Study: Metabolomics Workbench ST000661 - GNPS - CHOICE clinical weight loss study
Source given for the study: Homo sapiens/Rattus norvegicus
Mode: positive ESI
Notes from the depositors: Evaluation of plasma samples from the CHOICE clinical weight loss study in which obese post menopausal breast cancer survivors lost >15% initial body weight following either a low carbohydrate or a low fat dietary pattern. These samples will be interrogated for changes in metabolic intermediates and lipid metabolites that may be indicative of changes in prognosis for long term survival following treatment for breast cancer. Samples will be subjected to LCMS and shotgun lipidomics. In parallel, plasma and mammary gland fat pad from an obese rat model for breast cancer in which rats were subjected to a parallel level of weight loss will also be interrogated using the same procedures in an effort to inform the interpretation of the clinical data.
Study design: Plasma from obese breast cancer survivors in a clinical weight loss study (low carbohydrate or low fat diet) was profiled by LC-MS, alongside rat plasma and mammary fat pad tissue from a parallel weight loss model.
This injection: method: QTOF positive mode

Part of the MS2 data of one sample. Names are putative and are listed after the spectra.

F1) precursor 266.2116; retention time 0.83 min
67.0575	1.37
79.0567	2.00
80.0509	1.28
91.0554	1.84 [C7H7+]
93.0714	1.46
94.0661	3.16 [C6H8N+]
108.0820	2.43 [C7H10N+]
118.0659	4.05 [C8H8N+]
122.0599	3.03 [C7H8NO+]
136.0760	16.89 [C8H10NO+]
150.1278	2.85 [C10H16N+]
164.1428	1.49
166.1595	2.71 [C11H20N+]
178.1588	17.72 [C12H20N+ loss of C4H8O2]
188.1432	1.32
206.1543	17.61 [C13H20NO+ loss of C3H8O]
224.1647	36.30 [C13H22NO2+ loss of C3H6]
266.2121	100.00 [precursor]
F2) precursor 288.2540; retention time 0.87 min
67.0578	14.78
83.0871	12.41
93.0710	14.45 [C7H9+]
95.0865	46.88 [C7H11+]
97.0693	18.19
109.1037	27.88
119.0857	15.45 [C9H11+]
121.1016	16.33 [C9H13+]
125.0975	16.46
135.1174	84.72 [C10H15+]
149.1346	24.62
151.1482	20.18 [C11H19+]
153.1274	69.53 [C10H17O+]
191.1796	100.00 [C14H23+ loss of C2H11NO3]
209.1894	45.70 [C14H25O+ loss of C2H9NO2]
253.2166	41.60 [C16H29O2+ loss of H2O + NH3]
270.2412	16.46
288.2541	74.80 [precursor]
F3) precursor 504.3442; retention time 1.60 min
86.1077	1.70
104.1078	2.82 [C5H14NO+]
125.0031	3.83
184.0765	2.44 [C12H10NO+]
240.0935	1.33
363.2894	38.92 [C23H39O3+]
363.3191	1.87
445.2845	4.91
502.7338	3.85
504.3431	100.00 [precursor]
F4) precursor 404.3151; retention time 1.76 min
120.0816	97.22 [C8H10N+]
166.0867	99.71 [C9H12NO2+]
344.1973	21.13
358.3121	3.70
369.2812	6.48 [C25H37O2+ loss of H2O + NH3]
386.3086	3.59
387.2882	10.44 [C25H39O3+ loss of NH3]
404.3159	100.00 [precursor]
F5) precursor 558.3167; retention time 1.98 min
415.9850	5.12
417.2994	100.00 [C26H41O4+]
558.3187	43.24 [precursor]
F6) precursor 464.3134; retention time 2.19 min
173.0193	1.06
223.0628	1.05
282.0480	0.97
292.2998	24.11 [C20H38N+]
310.3098	15.58 [C20H40NO+]
390.2764	4.20 [C20H41NO4P+ loss of C3H6O2]
446.3022	12.51 [C23H45NO5P+ loss of H2O]
446.3616	1.24
464.3126	100.00 [precursor]
F7) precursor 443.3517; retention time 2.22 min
69.0705	6.62 [C5H9+]
81.0728	4.96
109.1041	4.03
137.1346	3.01
139.0763	10.10 [C8H11O2+]
165.0890	8.92
191.1781	3.20
287.2741	12.02 [C21H35+]
305.2088	7.96
305.2853	11.68 [C21H37O+]
343.2628	5.72 [C23H35O2+]
345.2177	9.08
361.2755	5.87 [C23H37O3+ loss of C6H10]
397.3435	5.12
401.3435	4.12 [C27H45O2+ loss of C2H2O]
415.3598	8.39 [C28H47O2+ loss of CO]
425.3443	6.21 [C29H45O2+ loss of H2O]
443.3505	100.00 [precursor]
F8) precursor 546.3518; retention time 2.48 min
104.1084	12.66
146.9818	6.03 [C2H5NaO4P+]
341.3049	9.55 [C21H41O3+]
487.2792	100.00 [C23H45NaO7P+ loss of C3H9N]
546.3523	88.04 [precursor]
F9) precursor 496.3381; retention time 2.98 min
184.0739	2.97 [C5H15NO4P+]
355.3187	43.04
355.3479	4.13
461.3658	23.51
478.3321	35.91 [C24H49NO6P+ loss of H2O]
496.3360	100.00 [precursor]
F10) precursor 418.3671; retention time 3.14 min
116.9664	2.57
124.0768	2.64 [C7H10NO+]
140.0733	7.02
152.0705	60.40 [C8H10NO2+]
180.1063	3.18
358.2694	8.98
377.1230	9.22
390.3731	21.09 [C26H48NO+ loss of CO]
400.3267	9.49
401.3420	2.38
418.3691	100.00 [precursor]
F11) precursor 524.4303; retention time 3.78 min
402.3719	3.20
428.3500	3.82
446.3611	11.44
464.3722	51.32 [C28H50NO4+ loss of C3H8O]
488.4087	5.60 [C31H54NO3+ loss of 2 H2O]
506.4202	83.89 [C31H56NO4+ loss of H2O]
524.4301	100.00 [precursor]
F12) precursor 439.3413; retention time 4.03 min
57.0754	5.18
97.1041	5.74
111.1177	6.88 [C8H15+]
127.0759	7.12 [C7H11O2+]
137.1323	4.71 [C10H17+]
175.1494	5.36 [C13H19+]
315.3064	19.51 [C23H39+]
317.3213	6.97 [C23H41+]
333.3158	41.87 [C23H41O+]
335.3360	6.42
343.2973	4.80
351.3274	41.02 [C23H43O2+ loss of C3H4O3]
361.3096	15.91 [C24H41O2+ loss of C2H6O3]
377.3419	7.45 [C25H45O2+ loss of CH2O3]
379.3190	12.04
395.3498	19.96
421.3320	10.97 [C26H45O4+ loss of H2O]
439.3429	100.00 [precursor]
F13) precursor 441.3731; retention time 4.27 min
95.0903	4.74
121.1032	4.16
123.1182	3.86
127.1106	3.68
135.1160	6.73
147.1180	4.58 [C11H15+]
161.1330	4.39 [C12H17+]
173.1319	4.27
175.1485	4.52 [C13H19+]
189.1647	4.29 [C14H21+]
191.1770	8.25
193.1583	5.51 [C13H21O+]
231.2148	4.52
307.2248	4.17
381.2602	7.92
405.3529	4.79 [C30H45+ loss of 2 H2O]
423.3644	55.42 [C30H47O+ loss of H2O]
441.3715	100.00 [precursor]
F14) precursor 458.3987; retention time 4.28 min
109.1028	8.91
119.0864	11.36 [C9H11+]
121.1020	14.28 [C9H13+]
123.1174	11.14 [C9H15+]
135.1154	17.22
147.1174	8.87 [C11H15+]
149.1326	12.71 [C11H17+]
161.1340	9.78
163.1497	11.25
173.1313	9.14
175.1475	9.74
191.1807	19.98 [C14H23+]
193.1583	10.95 [C13H21O+]
217.1960	9.60 [C16H25+]
231.2103	9.31 [C17H27+]
423.3623	100.00 [C30H47O+ loss of H2O + NH3]
441.3746	29.49 [C30H49O2+ loss of NH3]
458.3958	34.33 [precursor]
F15) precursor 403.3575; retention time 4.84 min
135.0805	3.05 [C9H11O+]
137.0601	32.74 [C8H9O2+]
147.1158	2.91
149.0965	5.52 [C10H13O+]
161.0962	5.62 [C11H13O+]
165.0908	3.03 [C10H13O2+]
175.1132	3.78 [C12H15O+]
177.1270	4.47 [C12H17O+]
189.1276	3.16 [C13H17O+]
193.1237	2.87 [C12H17O2+]
203.1423	3.03
217.1577	3.73
249.1851	4.04 [C16H25O2+]
259.2070	2.89 [C18H27O+]
291.2321	3.52 [C19H31O2+]
367.3372	3.00 [C27H43+ loss of 2 H2O]
385.3461	35.13 [C27H45O+ loss of H2O]
403.3571	100.00 [precursor]
F16) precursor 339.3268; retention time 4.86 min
55.0574	2.50
55.0671	3.33
57.0736	8.48
67.0594	2.76
69.0727	0.93
71.0874	1.42
81.0711	8.09 [C6H9+]
83.0870	1.54
85.1066	2.07
95.0864	12.74 [C7H11+]
97.1007	7.75 [C7H13+]
109.1019	8.21 [C8H13+]
159.0005	2.83
256.9577	1.80
267.2682	24.90 [C18H35O+ loss of C4H8O]
339.3268	100.00 [precursor]
F17) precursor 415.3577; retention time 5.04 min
123.0808	2.76
149.0974	3.20 [C10H13O+]
151.0758	76.81 [C9H11O2+]
165.0910	5.22 [C10H13O2+]
177.0905	28.64
191.1066	25.49 [C12H15O2+]
205.1218	22.91 [C13H17O2+]
219.1383	3.63 [C14H19O2+]
387.3275	3.22 [C26H43O2+ loss of C2H4]
397.3467	2.79
415.3567	100.00 [precursor]
F18) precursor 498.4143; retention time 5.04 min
127.1131	6.33 [C8H15O+]
145.1213	3.31
201.1489	28.39 [C11H21O3+]
227.1688	12.02 [C16H21N+•]
263.2329	4.46
337.2729	35.33 [C21H37O3+]
463.3793	100.00 [C29H51O4+ loss of H2O + NH3]
463.4131	8.03
498.4090	15.08
F19) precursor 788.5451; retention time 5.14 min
599.5016	100.00 [C39H67O4+]
603.5292	3.09
771.5189	12.72 [C42H76O10P+ loss of NH3]
788.5549	76.46 [precursor]
F20) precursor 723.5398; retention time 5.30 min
146.9816	0.73
184.0733	1.56
540.4739	20.13
664.4667	24.26 [C36H68NNaO6P+ loss of C3H9N]
723.5406	100.00 [precursor]

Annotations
F1 (266.2116): The ion is C16H28NO2+.
F2 (288.2540): The ion is C16H34NO3+.
F3 (504.3442): The ion is C26H51NO6P+. Likely class: Glycerophospholipids.
F4 (404.3151): The ion is C25H42NO3+.
F5 (558.3167): The ion is C28H49NO8P+. Likely class: Glycerophospholipids.
F6 (464.3134): [M+H]+ of LPE O-18:2, C23H46NO6P.
F7 (443.3517): The ion is C29H47O3+.
Candidates for C29H46O3 [M+H]+, with the chance of each: 4beta-methylzymosterol-4alpha-carboxylate, CC(C)=CCCC(C)C1CCC2C3=C(CCC21C)C1(C)CCC(O)C(C)(C(=O)O)C1CC3 (0.15); none of these (0.85)
F8 (546.3518): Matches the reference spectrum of LPC 18:0: C26H54NO7P, ion [M+Na]+. Belongs to lysophosphatidylcholine.
F9 (496.3381): Precursor ion composition C24H51NO7P+; no structure assigned.
F10 (418.3671): The ion is C27H48NO2+.
F11 (524.4303): Tentative composition C31H58NO5+.
F12 (439.3413): C26H47O5+; most likely C26H46O5 as [M+H]+. No structure assigned.
Candidates for C26H46O5 [M+H]+, with the chance of each: CCCCCCCCCCCCCCCCCC=C1CC(CO)(COC(C)=O)OC1=O (0.46); none of these (0.54)
F13 (441.3731): The ion is C30H49O2+.
F14 (458.3987): The ion is C30H52NO2+.
F15 (403.3575): The ion is C27H47O2+.
F16 (339.3268): The ion is C22H43O2+.
F17 (415.3577): The ion is C28H47O2+.
F18 (498.4143): Level 3: DG 8:0_18:2 | C29H52O5 | [M+NH4]+.
F19 (788.5451): PG 36:4, C42H75O10P, [M+NH4]+; phosphatidylglycerol (or its isomer BMP) by its class-specific fragments.
F20 (723.5398): [M+Na]+ of SM 34:2;O2, C39H77N2O6P.
